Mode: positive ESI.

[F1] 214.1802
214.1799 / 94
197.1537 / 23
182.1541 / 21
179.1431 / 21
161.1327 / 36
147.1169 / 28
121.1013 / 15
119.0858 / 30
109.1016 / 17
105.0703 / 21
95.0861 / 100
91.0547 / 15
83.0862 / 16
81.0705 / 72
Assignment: Ion formula C12H24NO2+; adduct and structure open. It comes off at 7.4 min.
Peak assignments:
  214.1799 = C12H24NO2+ (precursor)
  197.1537 = C12H21O2+
  182.1541 = C11H20NO+
  179.1431 = C12H19O+
  161.1327 = C12H17+
  147.1169 = C11H15+
  121.1013 = C9H13+
  119.0858 = C9H11+
  109.1016 = C8H13+
  105.0703 = C8H9+
  95.0861 = C7H11+
  91.0547 = C7H7+
  83.0862 = C6H11+
  81.0705 = C6H9+

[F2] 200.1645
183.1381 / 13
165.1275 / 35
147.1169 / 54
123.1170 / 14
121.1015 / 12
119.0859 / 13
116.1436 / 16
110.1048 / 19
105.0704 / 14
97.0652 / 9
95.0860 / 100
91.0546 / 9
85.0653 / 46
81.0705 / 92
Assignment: Ion formula C11H22NO2+; adduct and structure open. It comes off at 7.5 min.
Peak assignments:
  183.1381 = C11H19O2+
  165.1275 = C11H17O+
  147.1169 = C11H15+
  123.1170 = C9H15+
  121.1015 = C9H13+
  119.0859 = C9H11+
  116.1436 = C7H18N+
  105.0704 = C8H9+
  97.0652 = C6H9O+
  95.0860 = C7H11+
  91.0546 = C7H7+
  85.0653 = C5H9O+
  81.0705 = C6H9+

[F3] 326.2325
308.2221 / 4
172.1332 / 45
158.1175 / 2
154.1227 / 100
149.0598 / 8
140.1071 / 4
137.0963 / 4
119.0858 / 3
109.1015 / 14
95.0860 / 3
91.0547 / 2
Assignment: Ion formula C18H32NO4+; adduct and structure open. It comes off at 7.6 min.
Peak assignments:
  172.1332 = C9H18NO2+
  154.1227 = C9H16NO+
  149.0598 = C9H9O2+
  109.1015 = C8H13+

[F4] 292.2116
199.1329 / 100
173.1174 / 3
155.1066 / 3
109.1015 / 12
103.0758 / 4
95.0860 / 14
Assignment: Ion formula C14H30NO5+; adduct and structure open. Class: Fatty Acyls. It comes off at 7.7 min.
Peak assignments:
  199.1329 = C11H19O3+
  109.1015 = C8H13+
  103.0758 = C5H11O2+
  95.0860 = C7H11+

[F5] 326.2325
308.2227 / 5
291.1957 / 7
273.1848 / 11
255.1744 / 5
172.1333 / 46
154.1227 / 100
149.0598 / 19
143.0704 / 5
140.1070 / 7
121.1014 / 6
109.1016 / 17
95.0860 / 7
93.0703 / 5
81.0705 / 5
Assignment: Ion C18H32NO4+, likely [M+H]+ of C18H31NO4; structure open. It comes off at 7.7 min.
Peak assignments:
  308.2227 = C18H30NO3+
  291.1957 = C18H27O3+
  255.1744 = C18H23O+
  172.1333 = C9H18NO2+
  154.1227 = C9H16NO+
  149.0598 = C9H9O2+
  143.0704 = C7H11O3+
  140.1070 = C8H14NO+
  121.1014 = C9H13+
  109.1016 = C8H13+
  95.0860 = C7H11+
  93.0703 = C7H9+
  81.0705 = C6H9+

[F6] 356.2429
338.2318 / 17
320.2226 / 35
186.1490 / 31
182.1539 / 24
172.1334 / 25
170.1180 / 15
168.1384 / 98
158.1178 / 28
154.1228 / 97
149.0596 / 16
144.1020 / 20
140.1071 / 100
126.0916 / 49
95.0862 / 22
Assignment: Ion C19H34NO5+, likely [M+H]+ of C19H33NO5; structure open. It comes off at 7.7 min.
Peak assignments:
  320.2226 = C19H30NO3+
  186.1490 = C10H20NO2+
  182.1539 = C11H20NO+
  172.1334 = C9H18NO2+
  170.1180 = C9H16NO2+
  168.1384 = C10H18NO+
  158.1178 = C8H16NO2+
  154.1228 = C9H16NO+
  149.0596 = C9H9O2+
  144.1020 = C7H14NO2+
  140.1071 = C8H14NO+
  126.0916 = C7H12NO+
  95.0862 = C7H11+

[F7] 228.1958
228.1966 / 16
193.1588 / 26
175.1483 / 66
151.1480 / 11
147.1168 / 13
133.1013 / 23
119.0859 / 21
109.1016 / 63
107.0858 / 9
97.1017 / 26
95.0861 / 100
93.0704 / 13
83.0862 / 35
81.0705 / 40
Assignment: Ion formula C13H26NO2+; adduct and structure open. Class: Fatty Acyls. It comes off at 7.7 min.
Peak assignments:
  228.1966 = C13H26NO2+ (precursor)
  193.1588 = C13H21O+
  175.1483 = C13H19+
  151.1480 = C11H19+
  147.1168 = C11H15+
  133.1013 = C10H13+
  119.0859 = C9H11+
  109.1016 = C8H13+
  107.0858 = C8H11+
  97.1017 = C7H13+
  95.0861 = C7H11+
  93.0704 = C7H9+
  83.0862 = C6H11+
  81.0705 = C6H9+

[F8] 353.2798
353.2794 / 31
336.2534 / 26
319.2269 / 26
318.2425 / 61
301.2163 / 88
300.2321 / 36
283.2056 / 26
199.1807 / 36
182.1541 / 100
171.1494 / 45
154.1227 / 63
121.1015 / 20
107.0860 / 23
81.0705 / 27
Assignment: Formula only (level 4): C20H36N2O3, [M+H]+. It comes off at 7.8 min.
Peak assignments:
  353.2794 = C20H37N2O3+ (precursor)
  199.1807 = C11H23N2O+
  182.1541 = C11H20NO+
  171.1494 = C9H19N2O+
  154.1227 = C9H16NO+
  121.1015 = C9H13+
  107.0860 = C8H11+
  81.0705 = C6H9+

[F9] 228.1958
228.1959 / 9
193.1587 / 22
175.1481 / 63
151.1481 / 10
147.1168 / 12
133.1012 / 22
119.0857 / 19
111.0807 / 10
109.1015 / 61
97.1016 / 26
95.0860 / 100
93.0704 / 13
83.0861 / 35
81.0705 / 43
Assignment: Ion formula C13H26NO2+; adduct and structure open. It comes off at 7.8 min.
Peak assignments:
  228.1959 = C13H26NO2+ (precursor)
  193.1587 = C13H21O+
  175.1481 = C13H19+
  151.1481 = C11H19+
  147.1168 = C11H15+
  133.1012 = C10H13+
  119.0857 = C9H11+
  111.0807 = C7H11O+
  109.1015 = C8H13+
  97.1016 = C7H13+
  95.0860 = C7H11+
  93.0704 = C7H9+
  83.0861 = C6H11+
  81.0705 = C6H9+

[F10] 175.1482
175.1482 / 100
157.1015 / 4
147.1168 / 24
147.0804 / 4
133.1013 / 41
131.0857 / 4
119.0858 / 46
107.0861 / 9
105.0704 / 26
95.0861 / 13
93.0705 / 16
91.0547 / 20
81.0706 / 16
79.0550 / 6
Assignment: Ion formula C13H19+; adduct and structure open. May be an in-source fragment. It comes off at 7.9 min.
Peak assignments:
  175.1482 = C13H19+ (precursor)
  147.1168 = C11H15+
  133.1013 = C10H13+
  131.0857 = C10H11+
  119.0858 = C9H11+
  107.0861 = C8H11+
  105.0704 = C8H9+
  95.0861 = C7H11+
  93.0705 = C7H9+
  91.0547 = C7H7+
  81.0706 = C6H9+
  79.0550 = C6H7+

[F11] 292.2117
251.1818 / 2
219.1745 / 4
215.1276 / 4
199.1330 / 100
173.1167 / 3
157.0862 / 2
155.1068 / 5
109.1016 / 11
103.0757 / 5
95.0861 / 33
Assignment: Ion formula C14H30NO5+; adduct and structure open. It comes off at 7.9 min.
Peak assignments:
  215.1276 = C11H19O4+
  199.1330 = C11H19O3+
  155.1068 = C9H15O2+
  109.1016 = C8H13+
  103.0757 = C5H11O2+
  95.0861 = C7H11+

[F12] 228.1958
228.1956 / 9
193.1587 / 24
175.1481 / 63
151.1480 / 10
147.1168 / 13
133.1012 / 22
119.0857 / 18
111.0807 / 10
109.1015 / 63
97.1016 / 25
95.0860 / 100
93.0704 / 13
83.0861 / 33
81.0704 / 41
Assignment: Ion formula C13H26NO2+; adduct and structure open. Class: Fatty Acyls. It comes off at 7.9 min.
Peak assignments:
  228.1956 = C13H26NO2+ (precursor)
  193.1587 = C13H21O+
  175.1481 = C13H19+
  151.1480 = C11H19+
  147.1168 = C11H15+
  133.1012 = C10H13+
  119.0857 = C9H11+
  111.0807 = C7H11O+
  109.1015 = C8H13+
  97.1016 = C7H13+
  95.0860 = C7H11+
  93.0704 = C7H9+
  83.0861 = C6H11+
  81.0704 = C6H9+

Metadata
Acquired on: Q Exactive
Sample metadata: run type: blank
Data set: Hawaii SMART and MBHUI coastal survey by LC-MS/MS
Tags: DOM, Hawaii, Non-targeted LC-MS/MS
Accession: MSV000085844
